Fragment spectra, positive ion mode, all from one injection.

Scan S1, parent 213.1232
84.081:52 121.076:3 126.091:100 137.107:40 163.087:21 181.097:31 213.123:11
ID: C10H17N2O3+; most likely C10H16N2O3 as [M+H]+. No structure assigned. (p = 0.70). RT 4.1 min.
Peak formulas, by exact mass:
- 84.081: C5H10N+ loss of C5H7NO3
- 126.091: C7H12NO+ loss of C3H5NO2
- 137.107: C8H13N2+ loss of C2H4O3
- 163.087: C9H11N2O+ loss of CH6O2
- 181.097: C9H13N2O2+ loss of CH4O
- 213.123: C10H17N2O3+ precursor
Chance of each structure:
- N,N'-Diacetyl-lysine, CC(=O)NCCCCC(NC(C)=O)C(=O)O as [M+H-H2O]+, p=8%
- CC(=O)CCC(=O)NC1CCCNC1=O as [M+H]+ (in silico), p=4%
- Pro-Pro, O=C(O)C1CCCN1C(=O)C1CCCN1 as [M+H]+, p=3%
- none of these, p=85%

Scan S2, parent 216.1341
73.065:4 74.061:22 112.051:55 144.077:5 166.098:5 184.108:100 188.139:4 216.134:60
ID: C9H18N3O3+; most likely C9H17N3O3 as [M+H]+. No structure assigned. (p = 0.97). RT 4.2 min.
Peak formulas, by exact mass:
- 74.061: C3H8NO+ loss of C6H10N2O2
- 112.051: C4H6N3O+ loss of C5H12O2
- 144.077: C5H10N3O2+ loss of C4H8O
- 166.098: C8H12N3O+ loss of CH6O2
- 184.108: C8H14N3O2+ loss of CH4O
- 216.134: C9H18N3O3+ precursor

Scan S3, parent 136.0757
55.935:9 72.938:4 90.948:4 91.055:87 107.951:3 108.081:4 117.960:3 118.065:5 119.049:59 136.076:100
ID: The ion is C8H10NO+. (p = 1.00). RT 4.3 min.
Peak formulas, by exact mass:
- 91.055: C7H7+ loss of CH3NO
- 108.081: C7H10N+ loss of CO
- 118.065: C8H8N+ loss of H2O
- 119.049: C8H7O+ loss of NH3
- 136.076: C8H10NO+ precursor

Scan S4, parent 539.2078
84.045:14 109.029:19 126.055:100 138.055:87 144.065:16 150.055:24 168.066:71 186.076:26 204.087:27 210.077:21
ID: [M+H]+ of (NAG)(DAM)-None (C21H34N2O14); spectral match. C(OC(C)=O)C1OC(O)C(NC(C)=O)C(OC(C)C(=O)O)C1OC1OC(CO)C(O)C(O)C1NC(C)=O. RT 4.1 min.
Peak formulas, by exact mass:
- 84.045: C4H6NO+
- 109.029: C6H5O2+
- 126.055: C6H8NO2+
- 138.055: C7H8NO2+
- 144.065: C6H10NO3+
- 150.055: C8H8NO2+
- 168.066: C8H10NO3+
- 186.076: C8H12NO4+
- 204.087: C8H14NO5+ HexNAc oxonium
- 210.077: C10H12NO4+

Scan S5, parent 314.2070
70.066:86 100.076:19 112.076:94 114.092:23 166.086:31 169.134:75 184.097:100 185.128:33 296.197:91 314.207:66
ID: The ion is C15H28N3O4+. (p = 0.98). RT 4.2 min.
Peak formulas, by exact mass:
- 70.066: C4H8N+
- 100.076: C5H10NO+
- 112.076: C6H10NO+
- 114.092: C6H12NO+
- 166.086: C9H12NO2+ loss of C6H16N2O2
- 169.134: C9H17N2O+ loss of C6H11NO3
- 184.097: C9H14NO3+ loss of C6H14N2O
- 185.128: C9H17N2O2+ loss of C6H11NO2
- 314.207: C15H28N3O4+ precursor

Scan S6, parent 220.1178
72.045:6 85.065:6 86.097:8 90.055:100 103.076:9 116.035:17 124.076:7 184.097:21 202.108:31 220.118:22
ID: C9H18NO5+; most likely C9H17NO5 as [M+H]+. No structure assigned. (p = 0.99). RT 4.3 min.
Peak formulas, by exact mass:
- 72.045: C3H6NO+ loss of C6H12O4
- 85.065: C5H9O+ loss of C4H9NO4
- 86.097: C5H12N+ loss of C4H6O5
- 90.055: C3H8NO2+ loss of C6H10O3
- 103.076: C5H11O2+ loss of C4H7NO3
- 116.035: C4H6NO3+ loss of C5H12O2
- 124.076: C7H10NO+ loss of C2H8O4
- 184.097: C9H14NO3+ loss of 2 H2O
- 202.108: C9H16NO4+ loss of H2O
- 220.118: C9H18NO5+ precursor
Chance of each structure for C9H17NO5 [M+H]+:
- pantothenic acid, CC(C)(CO)C(O)C(=O)NCCC(=O)O, p=43%
- none of these, p=57%

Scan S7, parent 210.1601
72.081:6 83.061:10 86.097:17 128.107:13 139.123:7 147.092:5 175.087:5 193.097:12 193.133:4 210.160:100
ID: C11H20N3O+; most likely C11H19N3O as [M+H]+. No structure assigned. (p = 0.91). RT 4.3 min.
Peak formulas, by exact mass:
- 72.081: C4H10N+ loss of C7H10N2O
- 83.061: C4H7N2+ loss of C7H13NO
- 86.097: C5H12N+ loss of C6H8N2O
- 128.107: C7H14NO+ loss of C4H6N2
- 139.123: C8H15N2+ loss of C3H5NO
- 147.092: C9H11N2+ loss of C2H9NO
- 193.133: C11H17N2O+ loss of NH3
- 210.160: C11H20N3O+ precursor
Chance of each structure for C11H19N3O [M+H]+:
- N-[5-(1H-pyrrol-2-ylamino)pentyl]acetamide, CC(=O)NCCCCCNc1ccc[nH]1, p=18%
- none of these, p=82%

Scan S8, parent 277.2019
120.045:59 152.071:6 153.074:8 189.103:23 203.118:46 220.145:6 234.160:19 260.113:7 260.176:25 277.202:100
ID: C15H25N4O+; most likely C15H24N4O as [M+H]+. No structure assigned. (p = 0.79). RT 4.3 min.
Peak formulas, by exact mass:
- 120.045: C7H6NO+ loss of C8H19N3
- 189.103: C11H13N2O+ loss of C4H12N2
- 203.118: C12H15N2O+ loss of C3H10N2
- 220.145: C12H18N3O+ loss of C3H7N
- 234.160: C13H20N3O+ loss of C2H5N
- 260.176: C15H22N3O+ loss of NH3
- 277.202: C15H25N4O+ precursor

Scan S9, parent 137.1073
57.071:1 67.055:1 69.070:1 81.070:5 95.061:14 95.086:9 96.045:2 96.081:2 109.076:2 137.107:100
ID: The ion is C8H13N2+. (p = 0.99). RT 4.2 min.
Peak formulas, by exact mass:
- 57.071: C4H9+ loss of C4H4N2
- 67.055: C5H7+ loss of C3H6N2
- 69.070: C5H9+ loss of C3H4N2
- 81.070: C6H9+ loss of C2H4N2
- 95.061: C5H7N2+ loss of C3H6
- 95.086: C7H11+ loss of CH2N2
- 96.081: C6H10N+ loss of C2H3N
- 109.076: C6H9N2+ loss of C2H4
- 137.107: C8H13N2+ precursor

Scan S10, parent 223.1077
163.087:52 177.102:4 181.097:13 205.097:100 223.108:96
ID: The ion is C11H15N2O3+. (p = 0.99). RT 4.1 min.
Peak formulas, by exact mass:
- 163.087: C9H11N2O+ loss of C2H4O2
- 181.097: C9H13N2O2+ loss of C2H2O
- 205.097: C11H13N2O2+ loss of H2O
- 223.108: C11H15N2O3+ precursor

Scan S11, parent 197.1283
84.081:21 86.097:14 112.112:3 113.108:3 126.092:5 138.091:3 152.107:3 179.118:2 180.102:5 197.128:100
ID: The ion is C10H17N2O2+. (p = 0.99). RT 4.1 min.
Peak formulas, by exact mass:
- 84.081: C5H10N+ loss of C5H7NO2
- 86.097: C5H12N+ loss of C5H5NO2
- 112.112: C7H14N+ loss of C3H3NO2
- 113.108: C6H13N2+ loss of C4H4O2
- 126.092: C7H12NO+ loss of C3H5NO
- 138.091: C8H12NO+ loss of C2H5NO
- 152.107: C9H14NO+ loss of CH3NO
- 179.118: C10H15N2O+ loss of H2O
- 180.102: C10H14NO2+ loss of NH3
- 197.128: C10H17N2O2+ precursor

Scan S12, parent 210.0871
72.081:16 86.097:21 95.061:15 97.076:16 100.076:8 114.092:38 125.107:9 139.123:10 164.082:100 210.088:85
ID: The ion is C9H12N3O3+. (p = 0.99). RT 4.1 min.
Peak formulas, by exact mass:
- 95.061: C5H7N2+ loss of C4H5NO3
- 97.076: C5H9N2+ loss of C4H3NO3
- 100.076: C5H10NO+ loss of C4H2N2O2
- 114.092: C6H12NO+ loss of C3N2O2
- 164.082: C8H10N3O+ loss of CH2O2
- 210.088: C9H12N3O3+ precursor

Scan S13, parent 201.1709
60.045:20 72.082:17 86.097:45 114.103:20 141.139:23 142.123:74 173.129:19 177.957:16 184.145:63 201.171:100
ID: C9H21N4O+; most likely C9H20N4O as [M+H]+. No structure assigned. Likely class: Carboxylic acids and derivatives. (p = 0.94). RT 4.3 min.
Peak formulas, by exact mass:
- 60.045: C2H6NO+ loss of C7H15N3
- 72.082: C4H10N+ loss of C5H11N3O
- 86.097: C5H12N+ loss of C4H9N3O
- 114.103: C5H12N3+ loss of C4H9NO
- 141.139: C8H17N2+ loss of CH4N2O
- 142.123: C8H16NO+ loss of CH5N3
- 184.145: C9H18N3O+ loss of NH3
- 201.171: C9H21N4O+ precursor
Chance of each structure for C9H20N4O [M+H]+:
- N-[4-(diaminomethylideneamino)butyl]butanamide, CCCC(=O)NCCCCNC(=N)N, p=20%
- none of these, p=80%

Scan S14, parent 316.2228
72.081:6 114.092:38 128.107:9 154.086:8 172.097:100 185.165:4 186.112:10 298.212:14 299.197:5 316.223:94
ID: C15H30N3O4+; most likely C15H29N3O4 as [M+H]+. No structure assigned. (p = 0.97). RT 4.3 min.
Peak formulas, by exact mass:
- 72.081: C4H10N+
- 114.092: C6H12NO+
- 128.107: C7H14NO+ loss of C8H16N2O3
- 154.086: C8H12NO2+ loss of C7H18N2O2
- 172.097: C8H14NO3+ loss of C7H16N2O
- 185.165: C10H21N2O+ loss of C5H9NO3
- 186.112: C9H16NO3+ loss of C6H14N2O
- 299.197: C15H27N2O4+ loss of NH3
- 316.223: C15H30N3O4+ precursor
Chance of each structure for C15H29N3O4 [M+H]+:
- CCC(=O)NCCCCNCCCNC(=O)CCCC(=O)O (in silico), p=13%
- none of these, p=87%

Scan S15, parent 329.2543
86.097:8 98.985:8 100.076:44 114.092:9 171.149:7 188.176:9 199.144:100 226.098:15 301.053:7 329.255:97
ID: C16H33N4O3+; most likely C16H32N4O3 as [M+H]+. No structure assigned. (p = 0.86). RT 4.1 min.
Peak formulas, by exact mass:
- 86.097: C5H12N+
- 100.076: C5H10NO+
- 114.092: C6H12NO+
- 171.149: C9H19N2O+ loss of C7H14N2O2
- 188.176: C9H22N3O+ loss of C7H11NO2
- 199.144: C10H19N2O2+ loss of C6H14N2O
- 329.255: C16H33N4O3+ precursor

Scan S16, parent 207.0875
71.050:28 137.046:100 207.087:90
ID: The ion is C9H11N4O2+. Likely class: Imidazopyrimidines. (p = 1.00). RT 4.1 min.
Peak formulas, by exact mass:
- 71.050: C4H7O+ loss of C5H4N4O
- 137.046: C5H5N4O+ loss of C4H6O
- 207.087: C9H11N4O2+ precursor

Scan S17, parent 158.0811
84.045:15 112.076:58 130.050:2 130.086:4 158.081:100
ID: C7H12NO3+; most likely C7H11NO3 as [M+H]+. No structure assigned. (p = 0.98). RT 4.1 min.
Peak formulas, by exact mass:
- 84.045: C4H6NO+ loss of C3H6O2
- 112.076: C6H10NO+ loss of CH2O2
- 130.086: C6H12NO2+ loss of CO
- 158.081: C7H12NO3+ precursor

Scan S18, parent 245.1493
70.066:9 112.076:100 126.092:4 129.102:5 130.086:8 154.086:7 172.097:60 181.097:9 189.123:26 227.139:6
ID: C11H21N2O4+; most likely C11H20N2O4 as [M+H]+. No structure assigned. Likely class: Carboxylic acids and derivatives. (p = 0.77). RT 4.3 min.
Peak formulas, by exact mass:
- 70.066: C4H8N+ loss of C7H13NO4
- 112.076: C6H10NO+ loss of C5H11NO3
- 126.092: C7H12NO+ loss of C4H9NO3
- 129.102: C6H13N2O+ loss of C5H8O3
- 130.086: C6H12NO2+ loss of C5H9NO2
- 154.086: C8H12NO2+ loss of C3H9NO2
- 172.097: C8H14NO3+ loss of C3H7NO
- 181.097: C9H13N2O2+ loss of C2H8O2
- 189.123: C8H17N2O3+ loss of C3H4O

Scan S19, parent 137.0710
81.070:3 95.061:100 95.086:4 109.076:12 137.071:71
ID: The ion is C7H9N2O+. (p = 1.00). RT 4.2 min.
Peak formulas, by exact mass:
- 95.061: C5H7N2+ loss of C2H2O
- 109.076: C6H9N2+ loss of CO
- 137.071: C7H9N2O+ precursor

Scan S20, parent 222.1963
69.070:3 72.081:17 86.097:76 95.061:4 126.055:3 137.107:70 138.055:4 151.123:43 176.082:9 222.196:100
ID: The ion is C13H24N3+. (p = 0.95). RT 4.1 min.
Peak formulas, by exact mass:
- 69.070: C5H9+ loss of C8H15N3
- 72.081: C4H10N+ loss of C9H14N2
- 86.097: C5H12N+ loss of C8H12N2
- 95.061: C5H7N2+ loss of C8H17N
- 137.107: C8H13N2+ loss of C5H11N
- 151.123: C9H15N2+ loss of C4H9N
- 222.196: C13H24N3+ precursor

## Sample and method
Organism: Caenorhabditis elegans
Mass spectrometer: Q Exactive HF
Sample: genotype: wild type (N2); method: MS2 acquisition: top5; material: spent medium (exo-metabolome)
Data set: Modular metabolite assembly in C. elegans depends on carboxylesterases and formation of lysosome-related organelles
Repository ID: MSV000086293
